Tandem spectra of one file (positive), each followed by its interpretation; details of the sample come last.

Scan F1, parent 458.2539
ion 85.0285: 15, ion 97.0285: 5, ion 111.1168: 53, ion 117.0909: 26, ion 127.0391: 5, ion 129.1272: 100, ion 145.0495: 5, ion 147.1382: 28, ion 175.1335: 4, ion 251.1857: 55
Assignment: Precursor ion composition C26H36NO6+; no structure assigned. Retention time: 126 s.
Peak formulas, by exact mass: 85.0285 C4H5O2+; 97.0285 C5H5O2+; 111.1168 C8H15+; 117.0909 C6H13O2+; 127.0391 C6H7O3+; 129.1272 C8H17O+; 145.0495 C6H9O4+; 147.1382 C8H19O2+; 175.1335 C9H19O3+; 251.1857 C12H27O5+

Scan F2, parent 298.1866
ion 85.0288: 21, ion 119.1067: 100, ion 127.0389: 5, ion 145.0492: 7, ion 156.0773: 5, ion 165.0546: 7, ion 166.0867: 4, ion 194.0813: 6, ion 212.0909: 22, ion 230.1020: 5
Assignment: Ion C12H28NO7+, likely [M+NH4]+ of C12H24O7; structure open. Retention time: 116 s.
Peak formulas, by exact mass: 85.0288 C4H5O2+; 119.1067 C6H15O2+; 127.0389 C6H7O3+; 145.0492 C6H9O4+; 166.0867 C9H12NO2+

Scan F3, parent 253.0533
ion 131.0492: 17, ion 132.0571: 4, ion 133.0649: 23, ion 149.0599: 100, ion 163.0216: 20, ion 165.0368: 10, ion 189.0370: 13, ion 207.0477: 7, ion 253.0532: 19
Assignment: Best ion formula, uncertain: C12H13O4S+. Retention time: 128 s.
Peak formulas, by exact mass: 131.0492 C9H7O+; 133.0649 C9H9O+; 149.0599 C9H9O2+; 163.0216 C9H7OS+; 165.0368 C9H9OS+; 189.0370 C11H9OS+; 207.0477 C11H11O2S+; 253.0532 C12H13O4S+ (precursor)

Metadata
Organism or sample type: Cucumis melo
Mass spectrometer: Q Exactive
Material: stem 5
Treatment: Pseudomonas 1606 and 3610 together
Title: bacterized plants
Accession: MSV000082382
